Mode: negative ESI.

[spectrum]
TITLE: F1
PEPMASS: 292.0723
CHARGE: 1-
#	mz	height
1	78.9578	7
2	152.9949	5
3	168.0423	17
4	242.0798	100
[M+Cl]- of C8H20NO6P: Glycero-3-phosphocholine, C[N+](C)(C)CCOP(=O)([O-])OCC(O)CO. Likely class: Glycerophospholipids. Retention 0.4 min. Energy setting: 30.
Ranked candidates for C8H20NO6P [M+Cl]-: Glycero-3-phosphocholine, C[N+](C)(C)CCOP(=O)([O-])OCC(O)CO, p=0.93; other, p=0.07
Peaks: 152.9949: C3H6O5P- glycerophosphate minus water

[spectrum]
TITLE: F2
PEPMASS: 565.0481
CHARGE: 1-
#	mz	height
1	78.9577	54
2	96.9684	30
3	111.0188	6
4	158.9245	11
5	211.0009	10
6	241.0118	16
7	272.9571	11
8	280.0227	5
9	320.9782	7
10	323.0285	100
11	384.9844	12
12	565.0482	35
C15H24N2O17P2, seen as [M-H]-. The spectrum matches Uridine diphosphate glucose, O=c1nc(O)ccn1C1OC(COP(=O)(O)OP(=O)(O)OC2OC(CO)C(O)C(O)C2O)C(O)C1O (MSI level 2). A positional isomer or stereoisomer could give the same spectrum. Class: Nucleosides, nucleotides, and analogues > Pyrimidine nucleotides. Retention 0.4 min. Energy setting: 30.
Peaks: 565.0482: C15H23N2O17P2- (precursor); 384.9844: C9H11N2O11P2-; 323.0285: C9H12N2O9P-; 320.9782: C6H11O11P2-; 280.0227: C8H11NO8P-; 272.9571: C5H7O9P2-; 241.0118: C6H10O8P-; 211.0009: C5H8O7P-

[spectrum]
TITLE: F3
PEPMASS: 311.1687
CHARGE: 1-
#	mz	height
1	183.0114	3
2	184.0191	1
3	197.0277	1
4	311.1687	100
Ion C17H27O3S-, likely [M-H]- of C17H28O3S; structure open. Likely class: Benzene and substituted derivatives. Retention 0.6 min. Energy setting: 30.
Ranked candidates for C17H28O3S [M-H]-: 4-undecan-3-ylbenzenesulfonic acid, CCCCCCCCC(CC)c1ccc(S(=O)(=O)O)cc1, p=0.13; 4-undecan-6-ylbenzenesulfonic acid, CCCCCC(CCCCC)c1ccc(S(=O)(=O)O)cc1, p=0.11; C11-LAS, CCCCCCC(CCCC)c1ccc(S(=O)(=O)O)cc1, p=0.07; 4-undecan-2-ylbenzenesulfonic acid, CCCCCCCCCC(C)c1ccc(S(=O)(=O)O)cc1, p=0.07; other, p=0.62
Peaks: 311.1687: C17H27O3S- (precursor); 197.0277: C9H9O3S-; 184.0191: C8H8O3S-•; 183.0114: C8H7O3S-

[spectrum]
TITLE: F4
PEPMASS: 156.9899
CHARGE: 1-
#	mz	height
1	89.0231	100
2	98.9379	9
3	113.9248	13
No confident match or formula. Retention 0.5 min. Energy setting: 30.

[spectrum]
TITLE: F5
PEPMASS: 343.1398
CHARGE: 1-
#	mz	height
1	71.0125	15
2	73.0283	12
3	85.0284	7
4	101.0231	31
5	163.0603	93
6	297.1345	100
Ion formula C16H23O8-; adduct and structure open. This ion alone may not settle the call. Retention 0.4 min. Energy setting: 30.
Peaks: 297.1345: C15H21O6- (CH2O2 lost); 163.0603: C6H11O5-

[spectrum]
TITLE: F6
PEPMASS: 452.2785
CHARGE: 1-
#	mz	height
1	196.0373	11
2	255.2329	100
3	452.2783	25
LPE 16:0, C21H44NO7P, [M-H]-; lysophosphatidylethanolamine by its class-specific fragments. Retention 1.3 min. Energy setting: 30.
Peaks: 452.2783: C21H43NO7P- (precursor); 255.2329: C16H31O2-; 196.0373: C5H11NO5P-

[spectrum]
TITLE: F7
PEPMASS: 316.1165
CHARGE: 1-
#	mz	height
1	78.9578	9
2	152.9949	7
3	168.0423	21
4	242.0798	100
[M+CH3COO]- of C8H20NO6P: Glycero-3-phosphocholine, C[N+](C)(C)CCOP(=O)([O-])OCC(O)CO. Likely class: Glycerophospholipids. Retention 0.4 min. Energy setting: 30.
Ranked candidates for C8H20NO6P [M+CH3COO]-: Glycero-3-phosphocholine, C[N+](C)(C)CCOP(=O)([O-])OCC(O)CO, p=0.94; other, p=0.06
Peaks: 242.0798: C7H17NO6P- (*[N+](C)(C)CCOP(=O)([O-])OCC(O)CO); 168.0423: C4H11NO4P-; 152.9949: C3H6O5P- glycerophosphate minus water

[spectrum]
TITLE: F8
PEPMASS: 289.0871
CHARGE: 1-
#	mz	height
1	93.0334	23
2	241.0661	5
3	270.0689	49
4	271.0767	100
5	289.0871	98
Best ion formula, uncertain: C19H13O3-. Retention 0.6 min. Energy setting: 30.
Peaks: 289.0871: C19H13O3- (precursor); 271.0767: C19H11O2- (H2O lost); 270.0689: C19H10O2-•

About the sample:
Source: Homo sapiens
Instrument: Thermo Q Exactive HF hybrid Orbitrap
Time: 12 days
Treatment: fatty acid supplementation
Method: reversed phase C18, negative mode
Material: iPSC-derived cardiomyocytes
Mass range: lowmz
Genotype: HADHA mutant
Title: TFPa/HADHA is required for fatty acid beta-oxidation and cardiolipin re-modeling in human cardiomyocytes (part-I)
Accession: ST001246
